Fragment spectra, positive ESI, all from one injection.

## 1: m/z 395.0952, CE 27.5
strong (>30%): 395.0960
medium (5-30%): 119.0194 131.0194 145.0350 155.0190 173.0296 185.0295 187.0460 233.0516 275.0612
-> Not annotated.

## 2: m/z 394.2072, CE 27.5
strong (>30%): 93.0705 [C7H9+] 107.0859 [C8H11+] 163.1119 [C11H15O+] 169.0860 [C9H13O3+] 191.1066 [C12H15O2+] 227.1278 [C12H19O4+]
medium (5-30%): 81.0705 [C6H9+] 121.1013 [C9H13+] 181.1225 [C11H17O2+] 209.1173 [C12H17O3+]
-> C17H32NO9+; most likely C17H28O9 as [M+NH4]+. No structure assigned.

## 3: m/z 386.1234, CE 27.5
strong (>30%): 310.0713 [C17H12NO5+] 338.0659 [C18H12NO6+] 342.1335 [C19H20NO5+] 368.1129 [C20H18NO6+] 386.1222 [C20H20NO7+ precursor]
medium (5-30%): 280.0965 [C17H14NO3+] 312.0868 [C17H14NO5+] 324.0858 326.1022 [C18H16NO5+] 340.1181 [C19H18NO5+]
-> C20H20NO7+; most likely C20H19NO7 as [M+H]+. No structure assigned.

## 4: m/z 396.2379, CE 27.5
strong (>30%): 105.0703 [C8H9+] 142.0777 [C11H10+•] 143.0855 [C11H11+] 157.1011 [C12H13+] 199.1481 [C15H19+]
medium (5-30%): 91.0547 [C7H7+] 119.0857 [C9H11+] 128.0621 [C10H8+•] 129.0701 [C10H9+] 171.1170 [C13H15+]
-> C21H34NO6+; most likely C21H30O6 as [M+NH4]+. No structure assigned.
Possible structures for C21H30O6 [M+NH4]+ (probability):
  C=C(C)C1CC(OC(C)=O)C(=C)CCC(OC(C)=O)C(=C)C(OC(C)=O)C1 (0.08)
  C=C1CC2CC3C1C2(C)C(OC(C)=O)C(OC(C)=O)C(OC(C)=O)C3(C)C (0.05)
  not listed (0.87)

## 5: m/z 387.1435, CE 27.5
strong (>30%): 137.0597 [C8H9O2+]
medium (5-30%): 122.0365 167.0703 [C9H11O3+] 181.0495 [C9H9O4+] 357.1332 [C20H21O6+] 387.1437 [C21H23O7+ precursor]
weak (<5%): 94.0418 143.0493 145.0647 173.0598
-> Composition C21H23O7+; not identified further.

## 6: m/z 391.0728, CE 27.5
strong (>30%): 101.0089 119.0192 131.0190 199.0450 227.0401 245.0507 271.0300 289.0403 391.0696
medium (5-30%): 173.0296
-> Not annotated.

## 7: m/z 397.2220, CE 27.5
strong (>30%): 81.0705 [C6H9+] 85.0290 [C4H5O2+] 105.0703 [C8H9+] 107.0494 [C7H7O+] 157.1013 [C12H13+] 159.1167 [C12H15+] 163.0388 [C9H7O3+] 199.1482 [C15H19+] 206.0811 217.1586 [C15H21O+]
-> Composition C21H33O7+; not identified further.

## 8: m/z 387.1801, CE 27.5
strong (>30%): 193.0860 [C11H13O3+]
medium (5-30%): 79.0548 [C6H7+] 103.0546 [C8H7+] 105.0702 [C8H9+] 118.0416 [C8H6O+•] 124.0521 133.0648 [C9H9O+] 150.0675 [C9H10O2+•] 165.0910 [C10H13O2+] 194.0930 [C11H14O3+•]
-> Level 3: related to the [M+H-H2O]+ ion of 2-(4-Allyl-2,6-dimethoxyphenoxy)-1-(3,4,5-trimethoxyphenyl)-1-propanol, C=CCc1cc(OC)c(OC(C)C(O)c2cc(OC)c(OC)c(OC)c2)c(OC)c1, with -CH2 (-14.0157 Da). That gives C22H27O6+.

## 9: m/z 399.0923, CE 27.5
strong (>30%): 151.0390 [C8H7O3+] 163.0390 [C9H7O3+] 193.0496 [C10H9O4+] 217.0495 [C12H9O4+] 259.0602 [C14H11O5+]
medium (5-30%): 69.0343 [C4H5O+] 109.0287 [C6H5O2+] 181.0495 [C9H9O4+] 189.0546 [C11H9O3+] 203.0702 [C12H11O3+]
-> Tentative composition C17H19O11+.

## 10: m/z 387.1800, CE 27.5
strong (>30%): 107.0495 [C7H7O+] 167.0703 [C9H11O3+] 181.0859 [C10H13O3+] 201.0910 [C13H13O2+] 233.1171 [C14H17O3+]
medium (5-30%): 91.0548 [C7H7+ benzyl/tropylium] 137.0597 [C8H9O2+] 145.1012 [C11H13+] 158.0726 [C11H10O+•] 173.0961 [C12H13O+]
-> C22H28O7, seen as [M+H-H2O]+. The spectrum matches Fragransin B2, COc1cc(C2OC(c3cc(OC)c(O)c(OC)c3)C(C)C2C)cc(OC)c1O (MSI level 2).

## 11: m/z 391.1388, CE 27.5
strong (>30%): 97.0653 [C6H9O+] 160.0520 [C10H8O2+•] 161.0598 [C10H9O2+] 163.0390 [C9H7O3+] 189.0911 [C12H13O2+] 213.0910 [C14H13O2+] 215.0702 [C13H11O3+] 231.1015 [C14H15O3+] 259.0965 [C15H15O4+] 391.1408 [C20H23O8+ precursor]
-> Composition C20H23O8+; not identified further.

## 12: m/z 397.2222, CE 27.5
strong (>30%): 85.0290 [C4H5O2+] 217.1588 [C15H21O+]
medium (5-30%): 69.0343 [C4H5O+] 95.0497 [C6H7O+] 109.0652 [C7H9O+] 123.0808 [C8H11O+] 147.0805 [C10H11O+] 149.0963 [C10H13O+] 161.0961 [C11H13O+] 235.1693 [C15H23O2+]
-> Composition C21H33O7+; not identified further.

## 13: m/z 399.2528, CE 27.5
strong (>30%): 69.0706 [C5H9+] 93.0703 [C7H9+] 105.0702 [C8H9+] 119.0857 [C9H11+] 157.1012 [C12H13+] 159.1169 [C12H15+] 175.1118 [C12H15O+] 277.1950 [C21H25+] 335.2363 353.2473 [C24H33O2+]
-> Composition C25H35O4+; not identified further.

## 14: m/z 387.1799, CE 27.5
strong (>30%): 135.0805 [C9H11O+] 165.0547 [C9H9O3+] 193.0860 [C11H13O3+]
medium (5-30%): 79.0549 [C6H7+] 103.0548 [C8H7+] 105.0701 [C8H9+] 107.0495 [C7H7O+] 133.0648 [C9H9O+] 163.0755 [C10H11O2+] 195.1017 [C11H15O3+]
-> Composition C22H27O6+; not identified further.

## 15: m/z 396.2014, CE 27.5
strong (>30%): 56.0503 [C3H6N+] 74.0608 [C3H8NO+] 102.0553 [C4H8NO2+]
medium (5-30%): 105.0702 [C8H9+] 157.1011 [C12H13+] 159.1168 [C12H15+] 217.1227 [C14H17O2+] 290.1745 [C17H24NO3+] 336.1806 [C18H26NO5+] 396.1992 [C20H30NO7+ precursor]
-> C20H30NO7+; most likely C20H29NO7 as [M+H]+. No structure assigned.
Possible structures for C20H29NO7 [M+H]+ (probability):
  CC(=O)OC1CC(C)=CCCC2(C)OC2C2OC(=O)C(CNC(C)C(=O)O)C12 (in silico) (0.13)
  not listed (0.87)

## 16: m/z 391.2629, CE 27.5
strong (>30%): 81.0705 [C6H9+] 91.0548 [C7H7+] 93.0703 [C7H9+] 95.0497 [C6H7O+] 105.0703 [C8H9+] 119.0857 [C9H11+] 143.0856 [C11H11+] 145.1012 [C11H13+] 157.1012 [C12H13+] 391.2623 [C27H35O2+ precursor]
-> Tentative composition C27H35O2+.

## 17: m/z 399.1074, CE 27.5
strong (>30%): 97.0653 [C6H9O+] 302.0421 [C15H10O7+•] 303.0497 [C15H11O7+]
medium (5-30%): 79.0549 [C6H7+] 137.0234 [C7H5O3+] 153.0182 [C7H5O4+] 229.0496 [C13H9O4+] 273.0393 [C14H9O6+] 301.0344 [C15H9O7+] 399.1079 [C21H19O8+ precursor]
-> C21H19O8+; most likely C21H18O8 as [M+H]+. No structure assigned. Class: Flavonoids.

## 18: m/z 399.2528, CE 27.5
strong (>30%): 69.0707 93.0704 [C7H9+] 105.0703 [C8H9+] 107.0860 [C8H11+] 119.0858 [C9H11+] 145.1012 [C11H13+] 159.1169 [C12H15+] 205.1221 [C13H17O2+] 335.2366 399.2531 [C25H35O4+ precursor]
-> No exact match. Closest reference: Iloprost, CC#CCC(C)C(O)C=CC1C(O)CC2CC(=CCCCC(=O)O)CC21 ([M+H-H2O]+ 343.2268), shifted by +56.0262 (+C3H4O). Ion formula C25H35O4+. The scaffold is a hypothesis.

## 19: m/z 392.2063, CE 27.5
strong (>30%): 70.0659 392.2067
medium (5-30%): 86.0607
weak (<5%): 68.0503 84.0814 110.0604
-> No confident match or formula.

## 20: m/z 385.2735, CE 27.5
strong (>30%): 81.0705 [C6H9+] 93.0704 [C7H9+] 95.0860 [C7H11+] 105.0703 [C8H9+] 107.0859 [C8H11+] 133.1012 [C10H13+] 159.1169 [C12H15+] 339.2682 [C24H35O+] 367.2630 [C25H35O2+] 385.2737 [C25H37O3+ precursor]
-> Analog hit: Methyl Deoxycholate | COC(=O)CCC(C)C1CCC2C3CCC4CC(O)CCC4(C)C3CC(O)C12C | [M+H-H2O]+ | delta -4.0313 | -H4. That gives C25H37O3+. The link is tentative.

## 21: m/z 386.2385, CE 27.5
strong (>30%): 89.0603 [C4H9O2+] 151.0966 [C6H15O4+] 207.1590 [C10H23O4+]
medium (5-30%): 57.0707 [C4H9+] 85.0291 [C4H5O2+] 97.0289 [C5H5O2+] 101.0966 [C6H13O+] 133.0862 [C6H13O3+] 145.1224 [C8H17O2+] 167.0704 [C9H11O3+]
-> C16H36NO9+; most likely C16H32O9 as [M+NH4]+. No structure assigned. Class: Organooxygen compounds.
Possible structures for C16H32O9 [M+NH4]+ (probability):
  CCCCOCCOCCOCCOC1OC(CO)C(O)C(O)C1O (in silico) (0.22)
  not listed (0.78)

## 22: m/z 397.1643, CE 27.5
strong (>30%): 137.0597 [C8H9O2+] 273.1125 [C16H17O4+] 397.1646 [C23H25O6+ precursor]
medium (5-30%): 161.0598 [C10H9O2+] 198.0676 [C13H10O2+•] 213.0908 [C14H13O2+] 243.1016 [C15H15O3+] 351.1221 [C21H19O5+] 354.1465 [C21H22O5+•] 379.1545 [C23H23O5+]
-> Composition C23H25O6+; not identified further.

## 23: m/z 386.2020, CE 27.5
strong (>30%): 69.0343 [C4H5O+] 74.0608 85.0291 [C4H5O2+] 87.0447 [C4H7O2+] 97.0289 [C5H5O2+] 115.0393 [C5H7O3+] 133.0496 [C5H9O4+] 145.0495 [C6H9O4+]
medium (5-30%): 127.0391 [C6H7O3+] 167.0703 [C9H11O3+]
-> Composition C15H32NO10+; not identified further.

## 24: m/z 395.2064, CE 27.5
strong (>30%): 85.0291 [C4H5O2+] 105.0703 [C8H9+] 145.1014 [C11H13+] 215.1431 [C15H19O+] 233.1536 [C15H21O2+] 395.2069 [C21H31O7+ precursor]
medium (5-30%): 69.0343 [C4H5O+] 131.0858 [C10H11+] 157.1012 [C12H13+] 159.1169 [C12H15+]
-> Composition C21H31O7+; not identified further.

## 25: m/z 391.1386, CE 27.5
strong (>30%): 97.0653 [C6H9O+] 160.0520 [C10H8O2+•] 161.0598 [C10H9O2+] 163.0391 [C9H7O3+] 189.0910 [C12H13O2+] 213.0912 [C14H13O2+] 215.0702 [C13H11O3+] 231.1016 [C14H15O3+] 259.0966 [C15H15O4+] 391.1411 [C20H23O8+ precursor]
-> Composition C20H23O8+; not identified further.

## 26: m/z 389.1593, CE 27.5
strong (>30%): 55.0187 [C3H3O+] 137.0597 [C8H9O2+] 177.0548 [C10H9O3+] 181.0496 [C9H9O4+] 209.0809 [C11H13O4+] 389.1597 [C21H25O7+ precursor]
medium (5-30%): 103.0548 [C8H7+] 131.0493 [C9H7O+] 167.0706 [C9H11O3+] 175.0754 [C11H11O2+]
-> Composition C21H25O7+; not identified further.

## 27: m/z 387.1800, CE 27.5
strong (>30%): 107.0496 [C7H7O+] 137.0597 [C8H9O2+] 167.0704 [C9H11O3+] 195.1017 [C11H15O3+]
medium (5-30%): 105.0705 [C8H9+] 135.0806 [C9H11O+] 163.0750 [C10H11O2+] 181.0500 [C9H9O4+] 181.0855 [C10H13O3+] 193.0863 [C11H13O3+]
-> Composition C22H27O6+; not identified further.

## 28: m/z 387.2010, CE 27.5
strong (>30%): 85.0290 [C4H5O2+] 109.1015 [C8H13+] 123.1170 [C9H15+] 207.1382 [C13H19O2+] 225.1486 [C13H21O3+] 351.1801 [C19H27O6+]
medium (5-30%): 69.0343 [C4H5O+] 95.0860 [C7H11+] 189.1273 [C13H17O+] 387.2016 [C19H31O8+ precursor]
-> The ion is best explained as C19H31O8+.

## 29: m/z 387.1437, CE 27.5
strong (>30%): 137.0597 [C8H9O2+]
medium (5-30%): 122.0365 151.0391 [C8H7O3+] 167.0704 [C9H11O3+] 181.0495 [C9H9O4+] 191.0701 [C11H11O3+] 357.1332 [C20H21O6+] 387.1436 [C21H23O7+ precursor]
weak (<5%): 173.0600 235.0970
-> Composition C21H23O7+; not identified further.

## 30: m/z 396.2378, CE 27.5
strong (>30%): 302.1750 [C18H24NO3+] 334.2011 [C19H28NO4+] 396.2380 [C21H34NO6+ precursor]
medium (5-30%): 97.0653 [C6H9O+] 147.0678 202.1226 [C13H16NO+] 258.1489 273.1356 360.2170 [C21H30NO4+] 378.2275 [C21H32NO5+]
-> Composition C21H34NO6+; not identified further.

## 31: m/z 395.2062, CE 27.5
strong (>30%): 155.0854 [C12H11+] 197.1325 [C15H17+] 215.1432 [C15H19O+]
medium (5-30%): 85.0290 [C4H5O2+] 105.0702 [C8H9+] 131.0856 [C10H11+] 145.1011 [C11H13+] 159.1170 [C12H15+] 182.1090 [C14H14+•] 187.1481 [C14H19+]
-> Composition C21H31O7+; not identified further.

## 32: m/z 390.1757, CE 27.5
strong (>30%): 105.0704 [C8H9+] 133.0648 [C9H9O+] 161.0599 [C10H9O2+] 193.0861 [C11H13O3+]
medium (5-30%): 58.0660 69.9157 70.0660 85.0289 [C4H5O2+] 86.0971 137.0598 [C8H9O2+]
-> Composition C17H28NO9+; not identified further.

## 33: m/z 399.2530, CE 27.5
strong (>30%): 69.0707 [C5H9+] 93.0704 [C7H9+] 95.0862 [C7H11+] 105.0703 [C8H9+] 107.0858 [C8H11+] 119.0858 [C9H11+] 139.0754 [C8H11O2+] 161.1325 [C12H17+] 353.2474 [C24H33O2+] 399.2534 [C25H35O4+ precursor]
-> Composition C25H35O4+; not identified further.

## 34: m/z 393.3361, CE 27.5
strong (>30%): 127.0392 [C6H7O3+]
medium (5-30%): 57.0707 [C4H9+] 71.0863 [C5H11+] 81.0342 [C5H5O+] 85.1017 [C6H13+] 109.0288 [C6H5O2+] 197.1169 [C11H17O3+] 253.1801 [C15H25O3+] 267.1949 [C16H27O3+] 393.3373 [C25H45O3+ precursor]
-> Composition C25H45O3+; not identified further.

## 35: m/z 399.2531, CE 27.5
strong (>30%): 69.0707 93.0704 [C7H9+] 105.0703 [C8H9+] 107.0860 [C8H11+] 119.0858 [C9H11+] 157.1012 [C12H13+] 159.1168 [C12H15+] 175.1118 [C12H15O+] 277.1953 335.2373
-> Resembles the [M+H-H2O]+ spectrum of Iloprost (CC#CCC(C)C(O)C=CC1C(O)CC2CC(=CCCCC(=O)O)CC21, m/z 343.2268); the precursor differs by +C3H4O. Ion formula C25H35O4+. Treat the relationship as a lead only.

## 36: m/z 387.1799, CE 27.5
strong (>30%): 167.0703 [C9H11O3+] 181.0858 [C10H13O3+] 201.0910 [C13H13O2+] 233.1170 [C14H17O3+]
medium (5-30%): 93.0704 [C7H9+] 107.0495 [C7H7O+] 121.0650 [C8H9O+] 145.1012 [C11H13+] 158.0727 [C11H10O+•] 173.0961 [C12H13O+]
-> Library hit: Fragransin B2; C22H28O7; [M+H-H2O]+; COc1cc(C2OC(c3cc(OC)c(O)c(OC)c3)C(C)C2C)cc(OC)c1O.

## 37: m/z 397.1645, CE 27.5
strong (>30%): 137.0597 [C8H9O2+] 273.1125 [C16H17O4+] 397.1648 [C23H25O6+ precursor]
medium (5-30%): 161.0602 [C10H9O2+] 198.0676 [C13H10O2+•] 213.0911 [C14H13O2+] 243.1019 [C15H15O3+] 351.1222 [C21H19O5+] 354.1464 [C21H22O5+•] 379.1535 [C23H23O5+]
-> Composition C23H25O6+; not identified further.

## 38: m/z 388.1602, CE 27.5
strong (>30%): 69.0343 [C4H5O+] 85.0291 [C4H5O2+] 109.0287 [C6H5O2+] 127.0392 [C6H7O3+] 145.0496 [C6H9O4+] 231.0497 [C9H11O7+]
medium (5-30%): 81.0341 [C5H5O+] 87.0083 [C3H3O3+] 97.0289 [C5H5O2+] 99.0446 [C5H7O2+]
-> C17H26NO9+; most likely C17H22O9 as [M+NH4]+. No structure assigned.
Possible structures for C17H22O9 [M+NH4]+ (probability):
  O=C(O)CC(=O)OCC1OC(OCCc2ccccc2)C(O)C(O)C1O (in silico) (0.15)
  not listed (0.85)

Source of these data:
Organism listed for the study: Liriodendron chinense
MS platform: Q Exactive
Dataset: Reference metabolome of Liriodendron chinense, several tissues, redundant spectra removed
